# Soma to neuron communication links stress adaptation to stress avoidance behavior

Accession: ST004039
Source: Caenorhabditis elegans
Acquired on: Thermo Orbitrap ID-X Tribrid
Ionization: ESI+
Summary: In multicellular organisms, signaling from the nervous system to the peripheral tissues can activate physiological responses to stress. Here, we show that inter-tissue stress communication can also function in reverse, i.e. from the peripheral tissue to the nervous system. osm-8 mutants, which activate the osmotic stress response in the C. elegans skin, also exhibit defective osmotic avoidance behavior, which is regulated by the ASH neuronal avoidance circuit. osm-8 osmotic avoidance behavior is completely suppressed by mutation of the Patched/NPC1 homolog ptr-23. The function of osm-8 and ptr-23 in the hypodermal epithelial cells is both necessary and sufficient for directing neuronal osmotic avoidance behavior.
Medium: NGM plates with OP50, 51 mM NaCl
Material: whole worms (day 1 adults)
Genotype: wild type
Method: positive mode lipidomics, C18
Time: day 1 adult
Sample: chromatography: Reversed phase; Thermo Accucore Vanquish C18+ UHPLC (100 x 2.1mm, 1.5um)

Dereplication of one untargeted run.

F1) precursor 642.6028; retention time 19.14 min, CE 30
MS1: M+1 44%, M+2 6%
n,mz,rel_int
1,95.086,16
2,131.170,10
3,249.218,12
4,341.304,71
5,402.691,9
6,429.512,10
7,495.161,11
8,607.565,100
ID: DG 18:0_18:0, C39H76O5, [M+NH4]+; diacylglycerol by its class-specific fragments.
Annotated peaks: 95.086 C7H11+ | 341.304 C21H41O3+ | 607.565 C39H75O4+ (loss of H2O + NH3)

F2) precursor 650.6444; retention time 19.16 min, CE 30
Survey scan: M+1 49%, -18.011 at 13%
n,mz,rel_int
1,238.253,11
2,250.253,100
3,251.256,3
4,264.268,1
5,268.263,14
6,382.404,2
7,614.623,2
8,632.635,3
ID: Ion formula C42H84NO3+; adduct and structure open. Class: Sphingolipids.
Annotated peaks: 238.253 C16H32N+ | 250.253 C17H32N+ | 268.263 C17H34NO+

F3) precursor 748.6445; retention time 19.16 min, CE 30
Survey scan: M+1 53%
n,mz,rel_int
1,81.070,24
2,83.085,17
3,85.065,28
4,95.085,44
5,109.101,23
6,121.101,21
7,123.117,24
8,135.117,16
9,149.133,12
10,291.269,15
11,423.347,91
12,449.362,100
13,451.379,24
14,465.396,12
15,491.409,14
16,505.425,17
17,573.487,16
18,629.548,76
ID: [M+NH4]+ of TG 43:3, C46H82O6 (rule-based lipid annotation). Only the total of carbons and double bonds is known.
Annotated peaks: 81.070 C6H9+ | 83.085 C6H11+ | 85.065 C5H9O+ | 95.085 C7H11+ | 109.101 C8H13+ | 121.101 C9H13+ | 123.117 C9H15+ | 135.117 C10H15+ | 149.133 C11H17+ | 423.347 C26H47O4+ | 449.362 C28H49O4+ | 491.409 C31H55O4+ | 505.425 C32H57O4+ | 573.487 C37H65O4+ | 629.548 C41H73O4+

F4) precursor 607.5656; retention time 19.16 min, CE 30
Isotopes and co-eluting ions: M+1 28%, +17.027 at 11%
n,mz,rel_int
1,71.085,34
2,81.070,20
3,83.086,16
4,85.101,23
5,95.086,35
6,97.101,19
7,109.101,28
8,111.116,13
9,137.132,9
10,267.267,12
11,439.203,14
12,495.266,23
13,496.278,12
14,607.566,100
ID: Ion formula C39H75O4+; adduct and structure open. Class: Glycerolipids.
Annotated peaks: 71.085 C5H11+ | 81.070 C6H9+ | 83.086 C6H11+ | 85.101 C6H13+ | 95.086 C7H11+ | 97.101 C7H13+ | 109.101 C8H13+ | 111.116 C8H15+ | 137.132 C10H17+ | 267.267 C18H35O+ | 607.566 precursor

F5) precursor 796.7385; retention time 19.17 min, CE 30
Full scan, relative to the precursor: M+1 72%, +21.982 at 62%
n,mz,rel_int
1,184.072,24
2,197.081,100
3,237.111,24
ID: Ion formula C49H98NO6+; adduct and structure open.
Annotated peaks: 184.072 C9H12O4+• | 197.081 C10H13O4+ | 237.111 C13H17O4+

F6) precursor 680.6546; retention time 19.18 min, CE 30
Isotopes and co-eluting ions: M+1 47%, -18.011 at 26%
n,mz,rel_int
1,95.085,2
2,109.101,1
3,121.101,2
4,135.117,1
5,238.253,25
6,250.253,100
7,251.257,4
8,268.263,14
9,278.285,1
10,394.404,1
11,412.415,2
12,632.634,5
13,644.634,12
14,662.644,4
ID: C43H86NO4+; most likely C43H85NO4 as [M+H]+. No structure assigned. Class: Sphingolipids.
Annotated peaks: 238.253 C16H32N+ | 250.253 C17H32N+ | 268.263 C17H34NO+ | 632.634 C42H82NO2+ (loss of CH4O2) | 644.634 C43H82NO2+ (loss of 2 H2O)

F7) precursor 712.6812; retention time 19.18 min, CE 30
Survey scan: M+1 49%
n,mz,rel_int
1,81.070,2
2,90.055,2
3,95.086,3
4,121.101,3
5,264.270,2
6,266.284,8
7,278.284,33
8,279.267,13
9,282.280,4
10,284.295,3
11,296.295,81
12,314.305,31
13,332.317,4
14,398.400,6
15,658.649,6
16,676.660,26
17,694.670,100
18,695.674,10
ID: C44H90NO5+; most likely C44H89NO5 as [M+H]+. No structure assigned. Class: Sphingolipids.
Annotated peaks: 266.284 C18H36N+ | 278.284 C19H36N+ | 279.267 C19H35O+ | 296.295 C19H38NO+ | 314.305 C19H40NO2+ | 658.649 C44H84NO2+ (loss of 3 H2O) | 676.660 C44H86NO3+ (loss of 2 H2O) | 694.670 C44H88NO4+ (loss of H2O)

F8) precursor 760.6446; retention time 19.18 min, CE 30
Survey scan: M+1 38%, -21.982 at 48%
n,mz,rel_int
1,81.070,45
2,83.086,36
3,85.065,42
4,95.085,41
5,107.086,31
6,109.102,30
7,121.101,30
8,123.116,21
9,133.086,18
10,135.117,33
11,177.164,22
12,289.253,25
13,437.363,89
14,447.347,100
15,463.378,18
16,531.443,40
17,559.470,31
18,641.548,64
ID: Ion formula C47H86NO6+; adduct and structure open. Class: Glycerolipids.
Annotated peaks: 81.070 C6H9+ | 83.086 C6H11+ | 85.065 C5H9O+ | 95.085 C7H11+ | 107.086 C8H11+ | 109.102 C8H13+ | 121.101 C9H13+ | 123.116 C9H15+ | 135.117 C10H15+ | 177.164 C13H21+ | 289.253 C20H33O+ | 447.347 C28H47O4+ | 463.378 C29H51O4+ | 559.470 C36H63O4+ | 641.548 C42H73O4+

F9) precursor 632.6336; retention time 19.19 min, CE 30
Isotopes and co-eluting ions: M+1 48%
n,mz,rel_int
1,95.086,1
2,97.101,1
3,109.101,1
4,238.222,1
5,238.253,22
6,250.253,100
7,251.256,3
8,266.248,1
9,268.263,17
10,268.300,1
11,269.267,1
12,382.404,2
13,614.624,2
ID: Ion formula C42H82NO2+; adduct and structure open. Class: Sphingolipids.
Annotated peaks: 238.253 C16H32N+ | 250.253 C17H32N+ | 268.263 C17H34NO+

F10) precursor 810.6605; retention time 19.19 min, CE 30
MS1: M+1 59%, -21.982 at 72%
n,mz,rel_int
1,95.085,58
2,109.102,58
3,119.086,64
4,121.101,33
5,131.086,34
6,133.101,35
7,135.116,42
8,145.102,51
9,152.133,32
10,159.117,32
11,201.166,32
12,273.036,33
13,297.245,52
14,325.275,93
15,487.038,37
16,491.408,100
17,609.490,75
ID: Ion formula C51H88NO6+; adduct and structure open. Class: Glycerolipids.
Annotated peaks: 95.085 C7H11+ | 109.102 C8H13+ | 119.086 C9H11+ | 121.101 C9H13+ | 131.086 C10H11+ | 133.101 C10H13+ | 135.116 C10H15+ | 145.102 C11H13+ | 159.117 C12H15+ | 297.245 C21H31N+• | 491.408 C31H55O4+

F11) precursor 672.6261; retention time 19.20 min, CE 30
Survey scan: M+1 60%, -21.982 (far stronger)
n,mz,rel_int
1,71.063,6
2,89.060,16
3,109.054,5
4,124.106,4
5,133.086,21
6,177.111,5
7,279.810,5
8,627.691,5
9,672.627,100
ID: Lipid Cer 42:1;O2 (C42H83NO3, [M+Na]+); chains and positions are not fixed. This ion alone may not settle the call.

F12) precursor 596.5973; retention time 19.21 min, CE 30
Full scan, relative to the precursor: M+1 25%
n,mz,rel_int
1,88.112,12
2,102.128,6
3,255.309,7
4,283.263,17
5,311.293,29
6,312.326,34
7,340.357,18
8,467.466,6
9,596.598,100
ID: Ion formula C38H78NO3+; adduct and structure open. Class: Fatty Acyls.
Annotated peaks: 283.263 C18H35O2+ | 311.293 C20H39O2+ | 312.326 C20H42NO+ | 340.357 C22H46NO+ | 596.598 precursor

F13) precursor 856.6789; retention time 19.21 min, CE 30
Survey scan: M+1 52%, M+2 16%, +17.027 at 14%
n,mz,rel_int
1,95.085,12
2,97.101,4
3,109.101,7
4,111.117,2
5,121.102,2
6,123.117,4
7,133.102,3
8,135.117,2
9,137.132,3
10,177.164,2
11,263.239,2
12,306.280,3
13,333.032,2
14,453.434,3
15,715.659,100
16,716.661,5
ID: [M+H]+ of PE 44:2, C49H94NO8P (rule-based lipid annotation).
Annotated peaks: 95.085 C7H11+ | 97.101 C7H13+ | 109.101 C8H13+ | 715.659 C47H87O4+

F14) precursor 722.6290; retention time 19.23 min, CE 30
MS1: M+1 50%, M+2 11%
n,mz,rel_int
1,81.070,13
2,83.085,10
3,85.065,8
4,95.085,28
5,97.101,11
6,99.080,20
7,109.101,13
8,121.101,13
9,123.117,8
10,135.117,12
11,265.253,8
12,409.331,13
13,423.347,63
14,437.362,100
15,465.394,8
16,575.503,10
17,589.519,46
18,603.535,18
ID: Lipid: TG 41:2 (C44H80O6, [M+NH4]+).
Annotated peaks: 81.070 C6H9+ | 83.085 C6H11+ | 85.065 C5H9O+ | 95.085 C7H11+ | 97.101 C7H13+ | 99.080 C6H11O+ | 109.101 C8H13+ | 121.101 C9H13+ | 123.117 C9H15+ | 135.117 C10H15+ | 265.253 C18H33O+ | 409.331 C25H45O4+ | 423.347 C26H47O4+ | 437.362 C27H49O4+ | 575.503 C37H67O4+ | 589.519 C38H69O4+ | 603.535 C39H71O4+

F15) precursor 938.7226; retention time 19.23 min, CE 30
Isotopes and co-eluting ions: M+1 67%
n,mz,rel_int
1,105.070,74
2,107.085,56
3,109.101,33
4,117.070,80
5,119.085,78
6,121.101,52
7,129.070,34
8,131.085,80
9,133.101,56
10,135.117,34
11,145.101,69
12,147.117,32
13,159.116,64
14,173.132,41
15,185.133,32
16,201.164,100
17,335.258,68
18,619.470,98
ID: C61H96NO6+; most likely C61H92O6 as [M+NH4]+. No structure assigned. Class: Glycerolipids.
Annotated peaks: 105.070 C8H9+ | 107.085 C8H11+ | 109.101 C8H13+ | 117.070 C9H9+ | 119.085 C9H11+ | 121.101 C9H13+ | 129.070 C10H9+ | 131.085 C10H11+ | 133.101 C10H13+ | 135.117 C10H15+ | 145.101 C11H13+ | 147.117 C11H15+ | 159.116 C12H15+ | 173.132 C13H17+ | 185.133 C14H17+ | 201.164 C15H21+ | 335.258 C21H35O3+ | 619.470 C41H63O4+

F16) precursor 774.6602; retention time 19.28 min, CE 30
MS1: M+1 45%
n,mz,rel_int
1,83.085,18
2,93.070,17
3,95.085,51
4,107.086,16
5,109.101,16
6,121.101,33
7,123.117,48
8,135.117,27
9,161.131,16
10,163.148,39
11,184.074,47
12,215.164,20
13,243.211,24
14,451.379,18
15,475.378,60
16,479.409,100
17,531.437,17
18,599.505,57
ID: Level 3: TG 45:4 | C48H84O6 | [M+NH4]+.
Annotated peaks: 83.085 C6H11+ | 93.070 C7H9+ | 95.085 C7H11+ | 107.086 C8H11+ | 109.101 C8H13+ | 121.101 C9H13+ | 123.117 C9H15+ | 135.117 C10H15+ | 161.131 C12H17+ | 163.148 C12H19+ | 215.164 C12H23O3+ | 451.379 C28H51O4+ | 475.378 C30H51O4+ | 479.409 C30H55O4+

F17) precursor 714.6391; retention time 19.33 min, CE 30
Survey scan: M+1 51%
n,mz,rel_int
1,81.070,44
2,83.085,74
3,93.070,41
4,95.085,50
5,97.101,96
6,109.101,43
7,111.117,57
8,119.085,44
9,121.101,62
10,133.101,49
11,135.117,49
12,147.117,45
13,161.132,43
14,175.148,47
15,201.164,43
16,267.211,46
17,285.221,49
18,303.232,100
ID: Best ion formula, uncertain: C46H84NO4+.
Annotated peaks: 81.070 C6H9+ | 83.085 C6H11+ | 93.070 C7H9+ | 95.085 C7H11+ | 97.101 C7H13+ | 109.101 C8H13+ | 111.117 C8H15+ | 119.085 C9H11+ | 121.101 C9H13+ | 133.101 C10H13+ | 135.117 C10H15+ | 147.117 C11H15+ | 161.132 C12H17+ | 175.148 C13H19+ | 201.164 C15H21+ | 267.211 C20H27+ | 285.221 C20H29O+ | 303.232 C20H31O2+

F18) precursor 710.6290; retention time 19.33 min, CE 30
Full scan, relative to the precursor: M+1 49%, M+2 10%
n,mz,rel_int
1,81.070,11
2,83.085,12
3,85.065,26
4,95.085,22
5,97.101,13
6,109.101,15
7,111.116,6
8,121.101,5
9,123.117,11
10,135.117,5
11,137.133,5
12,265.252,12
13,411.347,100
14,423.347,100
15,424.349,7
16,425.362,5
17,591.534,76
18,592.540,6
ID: C43H84NO6+; most likely C43H80O6 as [M+NH4]+. No structure assigned. Class: Glycerolipids.
Annotated peaks: 81.070 C6H9+ | 83.085 C6H11+ | 85.065 C5H9O+ | 95.085 C7H11+ | 97.101 C7H13+ | 109.101 C8H13+ | 111.116 C8H15+ | 121.101 C9H13+ | 123.117 C9H15+ | 135.117 C10H15+ | 137.133 C10H17+ | 265.252 C18H33O+ | 411.347 C25H47O4+ | 423.347 C26H47O4+ | 425.362 C26H49O4+ | 591.534 C38H71O4+

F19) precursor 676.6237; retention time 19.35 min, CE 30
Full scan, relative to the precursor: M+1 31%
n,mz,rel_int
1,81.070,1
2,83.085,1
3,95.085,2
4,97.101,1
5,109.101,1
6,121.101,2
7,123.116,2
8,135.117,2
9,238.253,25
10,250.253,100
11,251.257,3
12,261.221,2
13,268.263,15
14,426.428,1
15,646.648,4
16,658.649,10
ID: Ion formula C43H82NO4+; adduct and structure open.
Annotated peaks: 238.253 C16H32N+ | 250.253 C17H32N+ | 268.263 C17H34NO+

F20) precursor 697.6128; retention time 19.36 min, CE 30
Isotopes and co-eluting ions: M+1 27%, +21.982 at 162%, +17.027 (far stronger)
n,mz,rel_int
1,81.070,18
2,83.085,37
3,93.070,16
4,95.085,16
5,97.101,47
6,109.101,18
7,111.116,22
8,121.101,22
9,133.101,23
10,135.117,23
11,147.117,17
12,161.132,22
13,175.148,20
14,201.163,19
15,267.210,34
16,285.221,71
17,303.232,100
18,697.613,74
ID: Best ion formula, uncertain: C46H81O4+. This ion alone may not settle the call.
Annotated peaks: 81.070 C6H9+ | 83.085 C6H11+ | 93.070 C7H9+ | 95.085 C7H11+ | 97.101 C7H13+ | 109.101 C8H13+ | 111.116 C8H15+ | 121.101 C9H13+ | 133.101 C10H13+ | 135.117 C10H15+ | 147.117 C11H15+ | 161.132 C12H17+ | 175.148 C13H19+ | 201.163 C15H21+ | 267.210 C20H27+ | 285.221 C20H29O+ | 303.232 C20H31O2+ | 697.613 precursor
